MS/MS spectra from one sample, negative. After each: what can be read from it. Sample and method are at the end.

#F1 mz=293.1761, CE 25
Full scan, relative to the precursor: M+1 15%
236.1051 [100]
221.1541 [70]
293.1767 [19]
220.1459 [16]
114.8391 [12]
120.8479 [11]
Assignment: Ion C17H25O4-, likely [M-H]- of C17H26O4; structure open. Observed at 0.5 min.
Possible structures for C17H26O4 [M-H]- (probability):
  CC(C)(C)C1=CC(O)(CCC(=O)O)C=C(C(C)(C)C)C1=O (36%)
  CCOC(=O)C1=CC(O)(C(C)(C)C)C(=O)C(C(C)(C)C)=C1 (4%)
  (3,5-ditert-butyl-4-hydroxyphenyl) 3-hydroxypropanoate, CC(C)(C)c1cc(OC(=O)CCO)cc(C(C)(C)C)c1O (4%)
  something else (56%)
Annotated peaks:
  293.1767 precursor
  236.1051 C13H16O4-•
  221.1541 C14H21O2- loss of C3H4O2
  220.1459 C14H20O2-•

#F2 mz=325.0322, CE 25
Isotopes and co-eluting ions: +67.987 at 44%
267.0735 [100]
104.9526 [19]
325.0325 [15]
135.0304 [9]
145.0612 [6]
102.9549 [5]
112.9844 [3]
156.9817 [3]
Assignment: The ion is C10H11ClN4NaO5-. This ion alone may not settle the call. Observed at 0.8 min.
Annotated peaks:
  325.0325 precursor
  267.0735 C10H11N4O5- loss of ClNa
  145.0612 C5H9N2O3- loss of C5H2ClN2NaO2

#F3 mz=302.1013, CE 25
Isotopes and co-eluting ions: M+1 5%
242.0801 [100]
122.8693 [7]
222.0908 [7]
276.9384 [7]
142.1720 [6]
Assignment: The ion is C9H21NO8P-. Observed at 0.9 min.
Possible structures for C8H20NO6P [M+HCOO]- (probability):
  Glycero-3-phosphocholine, C[N+](C)(C)CCOP(=O)([O-])OCC(O)CO (27%)
  something else (73%)
Annotated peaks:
  242.0801 C7H17NO6P- loss of C2H4O2
  222.0908 C8H17NO4P- loss of CH4O4

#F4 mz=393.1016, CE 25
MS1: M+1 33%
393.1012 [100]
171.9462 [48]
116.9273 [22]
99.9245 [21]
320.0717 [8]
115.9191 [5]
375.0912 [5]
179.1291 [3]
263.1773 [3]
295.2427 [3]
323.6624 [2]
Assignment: Unknown. Observed at 1.0 min.

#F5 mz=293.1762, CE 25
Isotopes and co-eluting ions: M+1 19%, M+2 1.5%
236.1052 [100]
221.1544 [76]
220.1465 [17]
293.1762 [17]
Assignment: Ion C17H25O4-, likely [M-H]- of C17H26O4; structure open. Observed at 1.1 min.
Possible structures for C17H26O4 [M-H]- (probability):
  CC(C)(C)C1=CC(O)(CCC(=O)O)C=C(C(C)(C)C)C1=O (37%)
  CCOC(=O)C1=CC(O)(C(C)(C)C)C(=O)C(C(C)(C)C)=C1 (4%)
  (3,5-ditert-butyl-4-hydroxyphenyl) 3-hydroxypropanoate, CC(C)(C)c1cc(OC(=O)CCO)cc(C(C)(C)C)c1O (4%)
  something else (55%)
Annotated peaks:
  293.1762 precursor
  236.1052 C13H16O4-•
  221.1544 C14H21O2- loss of C3H4O2
  220.1465 C14H20O2-•

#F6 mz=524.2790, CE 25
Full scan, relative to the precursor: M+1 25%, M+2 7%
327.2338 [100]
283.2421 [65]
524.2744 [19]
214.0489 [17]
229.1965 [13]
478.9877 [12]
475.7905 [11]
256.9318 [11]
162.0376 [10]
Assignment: LPE 22:6, C27H44NO7P, [M-H]-; lysophosphatidylethanolamine by its class-specific fragments. Observed at 1.4 min.
Annotated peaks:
  524.2744 precursor
  327.2338 C22H31O2- loss of C5H12NO5P
  229.1965 C17H25-
  214.0489 C5H13NO6P-

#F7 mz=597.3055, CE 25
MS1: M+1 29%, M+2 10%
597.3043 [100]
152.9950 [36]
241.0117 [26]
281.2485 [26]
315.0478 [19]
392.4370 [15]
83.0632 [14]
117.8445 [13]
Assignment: Lipid: LPI 18:1 (C27H51O12P, [M-H]-). Observed at 1.5 min.
Annotated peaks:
  597.3043 precursor
  315.0478 C9H16O10P-
  281.2485 C18H33O2-
  241.0117 C6H10O8P-
  152.9950 C3H6O5P-

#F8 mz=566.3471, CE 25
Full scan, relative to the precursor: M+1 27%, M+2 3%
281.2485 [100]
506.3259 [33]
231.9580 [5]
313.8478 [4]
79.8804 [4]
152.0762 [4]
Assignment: Lipid: LPC 18:1 (C26H52NO7P, [M+HCOO]-). Double-bond position and branching are not determined. Observed at 1.7 min.
Annotated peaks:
  506.3259 C25H49NO7P- loss of C2H4O2
  281.2485 C18H33O2-

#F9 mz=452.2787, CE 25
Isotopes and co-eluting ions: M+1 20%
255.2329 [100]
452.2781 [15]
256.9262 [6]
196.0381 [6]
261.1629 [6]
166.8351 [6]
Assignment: LPE 16:0, C21H44NO7P, [M-H]-; lysophosphatidylethanolamine by its class-specific fragments. The spectrum gives chain length, not branching or attachment site. Observed at 1.8 min.
Annotated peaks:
  452.2781 precursor
  261.1629 C13H26O3P- loss of C8H17NO4
  255.2329 C16H31O2- loss of C5H12NO5P
  196.0381 C5H11NO5P-

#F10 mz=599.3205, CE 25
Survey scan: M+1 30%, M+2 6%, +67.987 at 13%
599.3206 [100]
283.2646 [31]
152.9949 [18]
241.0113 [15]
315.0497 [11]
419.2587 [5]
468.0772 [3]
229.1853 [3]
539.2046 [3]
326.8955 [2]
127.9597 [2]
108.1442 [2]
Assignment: LPI 18:0, C27H53O12P, [M-H]-; lysophosphatidylinositol by its class-specific fragments. Observed at 1.9 min.
Annotated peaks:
  599.3206 precursor
  283.2646 C18H35O2-
  241.0113 C6H10O8P-
  152.9949 C3H6O5P-

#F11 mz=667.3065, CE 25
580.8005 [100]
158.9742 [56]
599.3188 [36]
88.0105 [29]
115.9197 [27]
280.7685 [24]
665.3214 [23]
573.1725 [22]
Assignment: Unassigned. Observed at 1.9 min.

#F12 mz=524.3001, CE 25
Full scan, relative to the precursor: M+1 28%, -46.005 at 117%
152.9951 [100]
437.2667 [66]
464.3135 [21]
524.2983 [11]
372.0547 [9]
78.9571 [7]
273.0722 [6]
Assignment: The ion is C24H47NO9P-. Likely class: Glycerophospholipids. Observed at 2.0 min.
Annotated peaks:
  524.2983 precursor
  437.2667 C21H42O7P- loss of C3H5NO2
  152.9951 C3H6O5P-

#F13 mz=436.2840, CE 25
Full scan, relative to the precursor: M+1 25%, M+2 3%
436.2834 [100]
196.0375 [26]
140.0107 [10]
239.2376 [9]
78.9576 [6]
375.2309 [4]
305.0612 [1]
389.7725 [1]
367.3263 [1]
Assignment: The ion is C21H43NO6P-. Likely class: Glycerophospholipids. Observed at 2.1 min.
Annotated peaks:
  436.2834 precursor
  375.2309 C19H36O5P- loss of C2H7NO
  239.2376 C16H31O- loss of C5H12NO5P
  196.0375 C5H11NO5P-

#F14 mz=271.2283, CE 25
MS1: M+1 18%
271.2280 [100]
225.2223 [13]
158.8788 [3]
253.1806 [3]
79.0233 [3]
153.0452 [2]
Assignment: The ion is C16H31O3-. Likely class: Fatty Acyls. Observed at 2.5 min.
Annotated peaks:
  271.2280 precursor
  225.2223 C15H29O- loss of CH2O2

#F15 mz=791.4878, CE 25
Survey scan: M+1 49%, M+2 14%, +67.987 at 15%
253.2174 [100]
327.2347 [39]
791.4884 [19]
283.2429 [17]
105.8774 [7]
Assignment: Ion C44H72O10P-, likely [M-H]- of C44H73O10P; structure open. Likely class: Glycerophospholipids. Observed at 5.6 min.
Annotated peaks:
  791.4884 precursor
  283.2429 C21H31-
  253.2174 C16H29O2-

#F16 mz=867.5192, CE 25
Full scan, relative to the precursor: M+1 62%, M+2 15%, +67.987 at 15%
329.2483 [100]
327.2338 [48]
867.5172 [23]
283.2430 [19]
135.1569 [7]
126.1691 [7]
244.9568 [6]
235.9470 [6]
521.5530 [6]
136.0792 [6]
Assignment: Ion C50H76O10P-, likely [M-H]- of C50H77O10P; structure open. Likely class: Glycerophospholipids. Observed at 5.7 min.
Annotated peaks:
  867.5172 precursor
  329.2483 C22H33O2-
  327.2338 C22H31O2-
  283.2430 C21H31-

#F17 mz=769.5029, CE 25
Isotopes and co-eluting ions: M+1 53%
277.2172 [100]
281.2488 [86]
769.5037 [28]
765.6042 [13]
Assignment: Ion C42H74O10P-, likely [M-H]- of C42H75O10P; structure open. Likely class: Glycerophospholipids. Observed at 6.2 min.
Annotated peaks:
  769.5037 precursor
  281.2488 C18H33O2-
  277.2172 C18H29O2-

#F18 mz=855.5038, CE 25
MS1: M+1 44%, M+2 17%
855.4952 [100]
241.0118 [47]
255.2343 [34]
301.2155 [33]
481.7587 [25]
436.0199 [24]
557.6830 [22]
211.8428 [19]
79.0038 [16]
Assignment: Lipid: PI 16:0_20:5 (C45H77O13P, [M-H]-). Chain lengths come from the fragments; sn-positions and double-bond positions are open. Observed at 6.4 min.
Annotated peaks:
  855.4952 precursor
  241.0118 C6H10O8P-
  79.0038 CH3O4-

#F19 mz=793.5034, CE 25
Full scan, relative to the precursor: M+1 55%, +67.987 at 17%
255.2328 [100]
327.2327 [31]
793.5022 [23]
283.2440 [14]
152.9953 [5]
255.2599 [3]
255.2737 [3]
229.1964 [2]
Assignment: PG 16:0_22:6, C44H75O10P, [M-H]-; phosphatidylglycerol (or its isomer BMP) by its class-specific fragments. Double-bond positions are not determined. Observed at 6.5 min.
Annotated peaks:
  793.5022 precursor
  327.2327 C22H31O2-
  283.2440 C21H31-
  255.2328 C16H31O2-
  152.9953 C3H6O5P-

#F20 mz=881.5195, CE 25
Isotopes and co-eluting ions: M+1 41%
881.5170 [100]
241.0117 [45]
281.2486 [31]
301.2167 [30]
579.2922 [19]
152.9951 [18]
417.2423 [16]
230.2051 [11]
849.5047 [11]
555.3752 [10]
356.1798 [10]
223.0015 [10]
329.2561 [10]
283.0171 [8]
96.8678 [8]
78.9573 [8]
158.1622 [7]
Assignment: Head-group and chain ions give phosphatidylinositol: PI 18:1_20:5, C47H79O13P, [M-H]-. Observed at 6.5 min.
Annotated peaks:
  881.5170 precursor
  301.2167 C20H29O2-
  283.0171 C15H8O4P-
  281.2486 C18H33O2-
  241.0117 C6H10O8P-
  223.0015 C6H8O7P-
  152.9951 C3H6O5P-

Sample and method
Organism: Homo sapiens
Acquired on: Thermo Q Exactive Orbitrap
Preparation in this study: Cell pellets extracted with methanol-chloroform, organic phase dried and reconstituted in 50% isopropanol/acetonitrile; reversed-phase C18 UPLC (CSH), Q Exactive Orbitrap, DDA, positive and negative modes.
Extract: methanol-chloroform lipid extraction
Strain: RCC4
Material: renal cancer cells
Genotype: STBD1 knockdown (shSTBD1)
Method: negative ion mode
Medium: DMEM with 10% fetal bovine serum
Dataset: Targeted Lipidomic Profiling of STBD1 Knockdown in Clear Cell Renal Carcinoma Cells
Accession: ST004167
